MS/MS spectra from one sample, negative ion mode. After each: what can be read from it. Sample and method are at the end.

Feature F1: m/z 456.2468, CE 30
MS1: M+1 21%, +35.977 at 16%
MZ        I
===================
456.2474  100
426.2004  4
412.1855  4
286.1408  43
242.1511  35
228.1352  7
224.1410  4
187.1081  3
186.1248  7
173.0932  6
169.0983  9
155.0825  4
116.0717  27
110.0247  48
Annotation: C20H34N5O7-; most likely C20H35N5O7 as [M-H]-. No structure assigned. Class: Carboxylic acids and derivatives. Eluted at 3.4 min.
Fragment ions: 456.2474 precursor | 426.2004 C18H28N5O7- loss of C2H6 | 286.1408 C12H20N3O5- | 242.1511 C11H20N3O3- | 228.1352 C10H18N3O3- | 224.1410 C11H18N3O2- | 187.1081 C8H15N2O3- | 186.1248 C8H16N3O2- | 173.0932 C7H13N2O3- | 169.0983 C8H13N2O2- | 155.0825 C7H11N2O2- | 116.0717 C5H10NO2- | 110.0247 C5H4NO2-

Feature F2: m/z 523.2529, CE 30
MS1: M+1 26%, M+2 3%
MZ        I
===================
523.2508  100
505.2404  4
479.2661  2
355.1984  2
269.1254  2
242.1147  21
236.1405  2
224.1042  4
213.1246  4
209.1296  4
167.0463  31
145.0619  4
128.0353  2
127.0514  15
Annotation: C23H35N6O8-; most likely C23H36N6O8 as [M-H]-. No structure assigned. Eluted at 3.4 min.
Fragment ions: 523.2508 precursor | 505.2404 C23H33N6O7- loss of H2O | 355.1984 C16H27N4O5- | 269.1254 C11H17N4O4- | 242.1147 C10H16N3O4- | 236.1405 C12H18N3O2- | 224.1042 C10H14N3O3- | 213.1246 C10H17N2O3- | 209.1296 C11H17N2O2- | 167.0463 C7H7N2O3- | 145.0619 C5H9N2O3- | 128.0353 C5H6NO3- | 127.0514 C5H7N2O2-

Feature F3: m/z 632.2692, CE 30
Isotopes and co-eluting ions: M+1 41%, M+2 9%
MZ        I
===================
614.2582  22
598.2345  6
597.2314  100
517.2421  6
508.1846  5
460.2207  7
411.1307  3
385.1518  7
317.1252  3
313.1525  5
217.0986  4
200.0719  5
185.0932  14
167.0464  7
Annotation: C28H38N7O10-; most likely C28H39N7O10 as [M-H]-. No structure assigned. Eluted at 3.4 min.
Candidates for C28H39N7O10 [M-H]-, with the chance of each: CC(NC(=O)C1CCCN1C(=O)CNC(=O)C(C)NC(=O)C(Cc1ccccc1)NC(=O)CNC(=O)C(N)CC(=O)O)C(=O)O (in silico), p=21% | something else, p=79%
Fragment ions: 614.2582 C28H36N7O9- loss of H2O | 597.2314 C28H33N6O9- loss of H2O + NH3 | 517.2421 C24H33N6O7- | 508.1846 C25H26N5O7- | 460.2207 C22H30N5O6- | 385.1518 C19H21N4O5- | 313.1525 C13H21N4O5- | 200.0719 C12H10NO2- | 185.0932 C8H13N2O3- | 167.0464 C7H7N2O3-

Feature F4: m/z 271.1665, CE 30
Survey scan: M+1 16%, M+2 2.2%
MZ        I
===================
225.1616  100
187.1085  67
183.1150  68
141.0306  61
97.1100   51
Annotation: The ion is C13H23N2O4-. Eluted at 3.4 min.
Fragment ions: 225.1616 C12H21N2O2- loss of CH2O2 | 187.1085 C8H15N2O3- loss of C5H8O | 141.0306 C5H5N2O3-

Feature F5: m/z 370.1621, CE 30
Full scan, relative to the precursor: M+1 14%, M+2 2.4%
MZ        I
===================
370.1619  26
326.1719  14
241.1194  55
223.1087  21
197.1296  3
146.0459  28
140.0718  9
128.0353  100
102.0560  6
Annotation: The ion is C16H24N3O7-. Eluted at 3.4 min.
Fragment ions: 370.1619 precursor | 326.1719 C15H24N3O5- loss of CO2 | 241.1194 C11H17N2O4- | 223.1087 C11H15N2O3- | 146.0459 C5H8NO4- | 140.0718 C7H10NO2- | 128.0353 C5H6NO3- | 102.0560 C4H8NO2-

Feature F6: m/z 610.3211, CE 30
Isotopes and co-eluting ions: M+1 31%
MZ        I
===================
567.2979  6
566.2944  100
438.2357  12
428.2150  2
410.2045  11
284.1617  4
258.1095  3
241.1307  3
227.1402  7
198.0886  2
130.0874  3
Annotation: C27H44N7O9-; most likely C27H45N7O9 as [M-H]-. No structure assigned. Eluted at 3.4 min.
Fragment ions: 566.2944 C25H40N7O8- loss of C2H4O | 438.2357 C20H32N5O6- | 410.2045 C18H28N5O6- | 227.1402 C11H19N2O3-

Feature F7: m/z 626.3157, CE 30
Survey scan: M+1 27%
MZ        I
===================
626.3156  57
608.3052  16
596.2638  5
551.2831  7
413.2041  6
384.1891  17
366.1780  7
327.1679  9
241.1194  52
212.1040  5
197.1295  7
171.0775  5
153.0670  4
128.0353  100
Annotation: C27H44N7O10-; most likely C27H45N7O10 as [M-H]-. No structure assigned. Eluted at 3.4 min.
Fragment ions: 626.3156 precursor | 608.3052 C27H42N7O9- loss of H2O | 551.2831 C25H39N6O8- loss of C2H5NO2 | 413.2041 C18H29N4O7- | 384.1891 C16H26N5O6- | 327.1679 C14H23N4O5- | 241.1194 C11H17N2O4- | 212.1040 C9H14N3O3- | 197.1295 C10H17N2O2- | 171.0775 C7H11N2O3- | 153.0670 C7H9N2O2- | 128.0353 C5H6NO3-

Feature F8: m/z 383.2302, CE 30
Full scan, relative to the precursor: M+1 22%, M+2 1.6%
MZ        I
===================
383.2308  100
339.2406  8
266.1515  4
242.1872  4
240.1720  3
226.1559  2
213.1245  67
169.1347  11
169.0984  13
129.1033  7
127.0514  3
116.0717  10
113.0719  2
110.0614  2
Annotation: C18H31N4O5-; most likely C18H32N4O5 as [M-H]-. No structure assigned. Eluted at 3.4 min.
Fragment ions: 383.2308 precursor | 339.2406 C17H31N4O3- loss of CO2 | 266.1515 C13H20N3O3- | 242.1872 C12H24N3O2- | 240.1720 C12H22N3O2- | 213.1245 C10H17N2O3- | 169.1347 C9H17N2O- | 169.0984 C8H13N2O2- | 129.1033 C6H13N2O- | 127.0514 C5H7N2O2- | 116.0717 C5H10NO2-

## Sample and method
Organism or sample type: Lacticaseibacillus casei
Mass spectrometer: Thermo Orbitrap Exploris 120
Sample: time: 2 hours; treatment: hydrogen peroxide oxidative stress; method: negative ion mode, reversed phase; material: bacterial cells; genotype: wild type; dose: 1.5 mM; medium: MRS
Dataset: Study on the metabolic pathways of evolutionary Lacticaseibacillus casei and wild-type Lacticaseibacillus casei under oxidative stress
